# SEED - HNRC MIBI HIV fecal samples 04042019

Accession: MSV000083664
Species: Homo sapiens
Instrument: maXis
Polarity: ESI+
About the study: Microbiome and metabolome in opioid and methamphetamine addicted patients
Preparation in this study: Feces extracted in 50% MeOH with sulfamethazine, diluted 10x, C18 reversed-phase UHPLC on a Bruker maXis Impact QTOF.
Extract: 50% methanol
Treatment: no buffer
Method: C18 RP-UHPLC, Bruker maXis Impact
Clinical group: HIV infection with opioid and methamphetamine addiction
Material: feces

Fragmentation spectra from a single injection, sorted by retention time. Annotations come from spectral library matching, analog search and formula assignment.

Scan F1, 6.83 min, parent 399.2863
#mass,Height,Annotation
81.0698,271,
93.0691,221,
95.0852,537,C7H11+
107.0862,398,
109.1009,448,C8H13+
121.0999,522,C9H13+
123.1160,187,C9H15+
133.0997,255,C10H13+
135.1160,999,C10H15+
147.1165,378,C11H15+
149.1314,857,C11H17+
151.1125,180,
161.1317,366,C12H17+
163.1466,630,C12H19+
175.1474,287,C13H19+
177.1290,205,
177.1623,287,C13H21+
187.1469,374,C14H19+
189.1628,310,C14H21+
195.1372,342,C12H19O2+
203.1790,270,C15H23+ loss of C9H17NaO3
213.1632,290,C16H21+ loss of C8H19NaO3
263.1997,257,C17H27O2+ loss of C7H13NaO
323.2718,885,C24H35+ loss of H5NaO3
324.2755,219,
341.2820,274,C24H37O+ loss of H3NaO2
359.2934,825,C24H39O2+ loss of HNaO
360.2980,194,
Best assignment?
Neutral formula C24H40O3 ([M+Na]+); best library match Lithocholic acid, SMILES CC(CCC(=O)O)C1CCC2C3CCC4CC(O)CCC4(C)C3CCC12C.

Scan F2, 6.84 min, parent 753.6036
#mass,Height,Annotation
95.0849,31,
109.1001,31,
121.0999,32,
135.1160,78,C10H15+
149.1318,122,C11H17+
163.1471,100,C12H19+
169.1214,31,
177.1630,76,C13H21+
181.1214,44,C11H17O2+
191.1784,39,
195.1371,117,C12H19O2+
203.1786,32,
205.1579,35,
209.1528,66,C13H21O2+
223.1684,44,C14H23O2+
235.1682,37,
245.2252,46,C18H29+
249.1842,86,C16H25O2+
263.2000,80,C17H27O2+
277.2154,39,
323.2729,107,C24H35+
324.2760,32,
341.2834,168,C24H37O+
342.2870,46,
359.2939,999,C24H39O2+
360.2970,285,
361.3013,35,
Best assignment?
Ion formula C48H81O6+; adduct and structure open. Class: Steroids and steroid derivatives. (p = 1.00)

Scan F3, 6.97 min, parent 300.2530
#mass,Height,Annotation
71.0837,82,
81.0717,82,
85.1013,117,C6H13+
90.0539,999,C3H8NO2+
95.0846,138,C7H11+
107.0842,51,
109.1013,100,C8H13+ loss of C9H21NO3
123.1152,65,
298.3469,57,
Annotation?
Putatively Ala-C14:0 (C17H33NO3, [M+H]+): OC(=O)C(C)NC(=O)CCCCCCCCCCCCC Chain isomers are possible.

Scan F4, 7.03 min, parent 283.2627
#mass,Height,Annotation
67.0546,208,C5H7+
69.0693,425,C5H9+
79.0538,286,C6H7+
81.0691,611,C6H9+
83.0480,128,C5H7O+
83.0846,677,C6H11+
85.0991,115,
91.0533,138,C7H7+ loss of C11H28O2
93.0688,840,C7H9+ loss of C11H26O2
95.0852,778,C7H11+ loss of C11H24O2
97.0638,596,C6H9O+ loss of C12H26O
97.1003,605,C7H13+ loss of C11H22O2
107.0850,999,C8H11+ loss of C10H24O2
109.0999,315,C8H13+ loss of C10H22O2
111.0794,257,C7H11O+ loss of C11H24O
111.1160,109,C8H15+ loss of C10H20O2
121.1002,714,C9H13+ loss of C9H22O2
123.1164,131,C9H15+ loss of C9H20O2
125.0956,237,C8H13O+ loss of C10H22O
135.1161,831,C10H15+ loss of C8H20O2
139.1118,238,C9H15O+ loss of C9H20O
149.1307,661,C11H17+ loss of C7H18O2
153.1248,141,
163.1468,254,
167.1418,99,C11H19O+ loss of C7H16O
177.1625,164,
191.1790,118,
247.2408,131,C18H31+ loss of 2 H2O
Which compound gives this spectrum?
Likely formula C18H34O2 ([M+H]+, ion C18H35O2+). (p = 0.85)

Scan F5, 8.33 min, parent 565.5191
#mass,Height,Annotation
81.0685,62,C6H9+
83.0848,100,C6H11+
95.0845,141,C7H11+
97.1000,146,C7H13+
109.1006,119,C8H13+
111.0795,67,C7H11O+
111.1167,97,C8H15+
121.1008,160,C9H13+
125.0958,61,C8H13O+
135.1160,274,C10H15+
139.1108,131,C9H15O+
149.1319,199,C11H17+
153.1265,128,C10H17O+
163.1478,147,C12H19+
165.1624,65,C12H21+
167.1427,102,C11H19O+
177.1622,163,C13H21+
181.1592,58,
191.1788,73,C14H23+
195.1743,98,
209.1905,56,
247.2410,515,C18H31+
248.2440,98,
265.2518,999,C18H33O+
266.2544,162,
283.2613,107,C18H35O2+
529.4996,107,
530.4990,73,
Identity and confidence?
Ion formula C36H69O4+; adduct and structure open. Class: Fatty Acyls. (p = 1.00)

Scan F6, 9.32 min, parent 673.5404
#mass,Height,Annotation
109.0994,104,
121.1008,83,C9H13+
135.1178,123,
137.1326,83,C10H17+
145.0993,92,
149.1312,176,C11H17+
163.1476,170,C12H19+
177.1618,111,
184.8870,110,
189.1596,119,
243.1747,73,
245.1531,111,C16H21O2+
247.2434,196,
261.2589,76,
265.2526,349,
275.2737,69,
283.2628,87,C18H35O2+
309.2557,471,C23H33+
310.2573,148,
337.2508,327,C24H33O+
338.2534,117,
342.7768,76,
355.2622,999,C24H35O2+
356.2672,312,
357.2798,122,
371.3653,292,C27H47+
373.2725,92,C24H37O3+
670.4229,116,
Annotation?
Ion formula C42H73O6+; adduct and structure open. Class: Steroids and steroid derivatives. (p = 0.92)

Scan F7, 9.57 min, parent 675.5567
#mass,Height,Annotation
121.0996,31,
135.1166,65,C10H15+
149.1307,91,C11H17+
161.1322,42,C12H17+
163.1474,78,C12H19+
175.1466,47,C13H19+
193.1214,42,C12H17O2+
209.1524,38,
215.1785,66,C16H23+
221.1527,37,
229.1575,35,
235.1697,35,
243.2116,52,
247.1675,64,C16H23O2+
247.2406,57,C18H31+
261.1840,35,
263.2015,40,
265.2516,61,C18H33O+
275.1991,54,C18H27O2+
283.2592,46,
301.2145,31,
311.2701,57,C23H35+
321.2600,37,
339.2698,138,
340.2709,44,
357.2784,999,C24H37O2+
358.2824,222,
359.2817,35,
Annotation?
Ion formula C42H75O6+; adduct and structure open. Class: Steroids and steroid derivatives. (p = 0.90)

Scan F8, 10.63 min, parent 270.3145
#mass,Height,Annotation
85.1006,22,C6H13+ loss of C12H27N
102.1266,50,C6H16N+ loss of C12H24
184.2035,51,
186.2204,455,C12H28N+ loss of C6H12
187.2264,49,
270.3145,999,C18H40N+ (precursor)
Best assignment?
Ion formula C18H40N+; adduct and structure open. (p = 1.00)

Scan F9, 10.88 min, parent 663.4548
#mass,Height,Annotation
383.1430,80,
439.2042,323,
440.2043,62,
495.2654,999,C30H40O4P+ loss of C12H24
496.2714,378,
497.2719,53,
551.3293,723,
552.3321,181,
553.3337,45,
607.3915,419,
608.3953,247,C38H57O4P+•
663.4548,129,C42H64O4P+ (precursor)
Best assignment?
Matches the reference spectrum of Tris(2,4-di-tert-butylphenyl)phosphate. Formula C42H63O4P, ion [M+H]+, structure CC(C)(C)c1ccc(OP(=O)(Oc2ccc(C(C)(C)C)cc2C(C)(C)C)Oc2ccc(C(C)(C)C)cc2C(C)(C)C)c(C(C)(C)C)c1.

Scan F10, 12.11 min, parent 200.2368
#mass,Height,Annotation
65.0389,14,
91.0530,89,
116.1426,276,C7H18N+ loss of C6H12
117.1460,32,
161.1082,16,
162.1032,17,
163.0336,16,
173.1078,15,
188.0403,30,
198.1026,14,
200.2362,999,C13H30N+ (precursor)
Identity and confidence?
Ion formula C13H30N+; adduct and structure open. Class: Organonitrogen compounds. (p = 0.99)
